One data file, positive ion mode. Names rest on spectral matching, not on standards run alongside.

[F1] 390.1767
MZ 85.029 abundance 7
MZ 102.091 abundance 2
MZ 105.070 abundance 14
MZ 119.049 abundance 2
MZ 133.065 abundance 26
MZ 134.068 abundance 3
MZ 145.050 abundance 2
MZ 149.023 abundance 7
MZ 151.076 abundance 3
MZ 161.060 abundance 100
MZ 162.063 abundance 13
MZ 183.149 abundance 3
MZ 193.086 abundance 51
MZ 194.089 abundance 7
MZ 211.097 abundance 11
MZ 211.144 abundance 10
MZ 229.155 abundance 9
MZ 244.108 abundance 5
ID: Level 2: Syringin | C17H24O9 | [M+NH4]+ | COc1cc(C=CCO)cc(OC)c1OC1OC(CO)C(O)C(O)C1O Regioisomers cannot be ruled out by MS2. Class: Organic oxygen compounds > Organooxygen compounds. RT 102 s.
Annotated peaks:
211.097 C11H15O4+ loss of C6H13NO5
193.086 C11H13O3+ loss of C6H15NO6
161.060 C10H9O2+
151.076 C9H11O2+
145.050 C6H9O4+
133.065 C9H9O+
119.049 C8H7O+
105.070 C8H9+
85.029 C4H5O2+

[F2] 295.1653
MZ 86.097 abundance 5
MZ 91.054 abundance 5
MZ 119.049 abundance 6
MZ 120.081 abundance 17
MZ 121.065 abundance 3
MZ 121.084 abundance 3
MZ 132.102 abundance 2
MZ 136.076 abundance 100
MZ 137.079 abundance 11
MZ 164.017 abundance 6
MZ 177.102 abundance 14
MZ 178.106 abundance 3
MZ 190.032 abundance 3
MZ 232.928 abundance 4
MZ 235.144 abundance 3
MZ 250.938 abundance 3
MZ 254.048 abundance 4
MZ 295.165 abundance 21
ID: Neutral formula C15H22N2O4 ([M+H]+); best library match H-Tyr-Leu-OH, SMILES CC(C)CC(NC(=O)C(N)Cc1ccc(O)cc1)C(=O)O. The spectrum does not separate it from H-Tyr-Ile-OH (CCC(C)C(NC(=O)C(N)Cc1ccc(O)cc1)C(=O)O). Compound class: Organic acids and derivatives > Carboxylic acids and derivatives. RT 104 s.
Annotated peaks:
295.165 precursor
177.102 C10H13N2O+ loss of C5H10O3
136.076 C8H10NO+ loss of C7H13NO3
132.102 C6H14NO2+ loss of C9H9NO2
121.065 C8H9O+ loss of C7H14N2O3
120.081 C8H10N+ loss of C7H13NO4
119.049 C8H7O+ loss of C7H16N2O3
91.054 C7H7+
86.097 C5H12N+

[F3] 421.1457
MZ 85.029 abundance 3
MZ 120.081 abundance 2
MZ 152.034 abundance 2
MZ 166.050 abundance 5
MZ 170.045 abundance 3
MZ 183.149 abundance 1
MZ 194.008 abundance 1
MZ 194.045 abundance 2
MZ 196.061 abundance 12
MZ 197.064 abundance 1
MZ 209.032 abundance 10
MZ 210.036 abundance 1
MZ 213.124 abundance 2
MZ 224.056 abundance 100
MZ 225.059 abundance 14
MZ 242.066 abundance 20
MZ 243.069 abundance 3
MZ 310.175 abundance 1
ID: Ion C16H25N2O11+, likely [M+NH4]+ of C16H21NO11; structure open. Confidence 0.98. RT 105 s.
Ranked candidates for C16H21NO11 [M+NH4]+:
COc1ccc2c(c1OC)OC(OC1OC(CO)C(O)C(O)C1O)C(=O)N2O (30%)
not listed (70%)
Annotated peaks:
242.066 C10H12NO6+ loss of C6H13NO5
224.056 C10H10NO5+ loss of C6H15NO6
196.061 C9H10NO4+
166.050 C8H8NO3+

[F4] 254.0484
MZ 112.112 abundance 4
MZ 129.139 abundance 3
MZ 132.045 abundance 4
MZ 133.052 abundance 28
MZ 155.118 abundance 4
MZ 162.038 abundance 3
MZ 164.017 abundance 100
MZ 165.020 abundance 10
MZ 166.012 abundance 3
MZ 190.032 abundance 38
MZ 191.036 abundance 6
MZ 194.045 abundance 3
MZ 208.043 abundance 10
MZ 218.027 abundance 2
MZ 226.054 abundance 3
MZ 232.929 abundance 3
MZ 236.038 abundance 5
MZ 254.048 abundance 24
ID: Ion C11H12NO4S+, likely [M+H]+ of C11H11NO4S; structure open. Class: Indoles and derivatives. Confidence 0.97. RT 107 s.
Annotated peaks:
254.048 precursor
236.038 C11H10NO3S+ loss of H2O
208.043 C10H10NO2S+ loss of CH2O2
190.032 C10H8NOS+ loss of CH2O2 + H2O
164.017 C8H6NOS+ loss of C3H6O3
133.052 C8H7NO+•
132.045 C8H6NO+ loss of C3H6O3S

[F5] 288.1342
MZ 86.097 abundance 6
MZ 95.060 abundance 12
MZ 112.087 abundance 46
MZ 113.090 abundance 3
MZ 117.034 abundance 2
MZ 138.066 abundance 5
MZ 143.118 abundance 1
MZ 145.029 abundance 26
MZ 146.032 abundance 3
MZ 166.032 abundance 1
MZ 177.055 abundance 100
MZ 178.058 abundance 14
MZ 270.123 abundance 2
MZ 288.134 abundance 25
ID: Composition C15H18N3O3+; not identified further. Confidence 0.99. RT 105 s.
Annotated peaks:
288.134 precursor
177.055 C10H9O3+ loss of C5H9N3
145.029 C9H5O2+ loss of C6H13N3O
138.066 C6H8N3O+ loss of C9H10O2
112.087 C5H10N3+ loss of C10H8O3
95.060 C5H7N2+ loss of C10H11NO3
86.097 C5H12N+

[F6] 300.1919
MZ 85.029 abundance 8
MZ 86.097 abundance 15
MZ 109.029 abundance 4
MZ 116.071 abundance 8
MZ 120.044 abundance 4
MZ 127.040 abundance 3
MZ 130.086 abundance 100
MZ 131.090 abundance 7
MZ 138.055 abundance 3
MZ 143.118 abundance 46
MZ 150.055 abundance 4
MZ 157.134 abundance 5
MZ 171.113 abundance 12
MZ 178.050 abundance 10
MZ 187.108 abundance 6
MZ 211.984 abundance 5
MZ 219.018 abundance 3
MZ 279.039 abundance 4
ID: Ion C14H26N3O4+, likely [M+H]+ of C14H25N3O4; structure open. Confidence 0.95. RT 107 s.
Annotated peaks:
187.108 C8H15N2O3+ loss of C6H11NO
171.113 C8H15N2O2+ loss of C6H11NO2
157.134 C8H17N2O+ loss of C6H9NO3
150.055 C8H8NO2+ loss of C6H18N2O2
143.118 C7H15N2O+ loss of C7H11NO3
130.086 C6H12NO2+ loss of C8H14N2O2
120.044 C7H6NO+ loss of C7H20N2O3
116.071 C5H10NO2+ loss of C9H16N2O2
86.097 C5H12N+
85.029 C4H5O2+

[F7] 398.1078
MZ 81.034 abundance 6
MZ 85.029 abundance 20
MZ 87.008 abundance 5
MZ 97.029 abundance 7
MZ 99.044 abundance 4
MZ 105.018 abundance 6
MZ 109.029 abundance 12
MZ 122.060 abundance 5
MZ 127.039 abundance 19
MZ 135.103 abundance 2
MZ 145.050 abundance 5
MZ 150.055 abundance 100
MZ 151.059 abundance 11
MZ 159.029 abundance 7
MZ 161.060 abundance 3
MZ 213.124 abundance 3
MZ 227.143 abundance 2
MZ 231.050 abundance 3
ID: Ion C17H20NO10+, likely [M+H]+ of C17H19NO10; structure open. Confidence 0.94. RT 102 s.
Annotated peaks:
159.029 C6H7O5+
150.055 C8H8NO2+
145.050 C6H9O4+
127.039 C6H7O3+
122.060 C7H8NO+
109.029 C6H5O2+
105.018 C3H5O4+
99.044 C5H7O2+
97.029 C5H5O2+
87.008 C3H3O3+
85.029 C4H5O2+
81.034 C5H5O+

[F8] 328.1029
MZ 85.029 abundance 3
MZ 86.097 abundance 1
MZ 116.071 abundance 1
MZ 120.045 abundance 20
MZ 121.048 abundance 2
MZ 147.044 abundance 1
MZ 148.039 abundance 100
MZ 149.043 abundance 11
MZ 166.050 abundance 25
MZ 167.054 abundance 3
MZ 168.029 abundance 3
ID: Ion C14H18NO8+, likely [M+H]+ of C14H17NO8; structure open. Confidence 1.00. RT 101 s.
Ranked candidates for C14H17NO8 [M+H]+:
HBOA + O-Hex, O=C1Nc2ccccc2OC1OC1OC(CO)C(O)C(O)C1O (37%)
O=C1Oc2ccccc2NC1OC1OC(CO)C(O)C(O)C1O (11%)
not listed (52%)
Annotated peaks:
166.050 C8H8NO3+ loss of C6H10O5
148.039 C8H6NO2+ loss of C6H12O6
120.045 C7H6NO+

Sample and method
Species: Zea mays
Instrument: Q-Exactive
Preparation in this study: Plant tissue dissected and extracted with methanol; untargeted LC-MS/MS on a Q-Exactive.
Treatment: untreated control
Extract: methanol
Material: corn plant tissue
Study: Corn-Bacillus Interaction V
Keywords: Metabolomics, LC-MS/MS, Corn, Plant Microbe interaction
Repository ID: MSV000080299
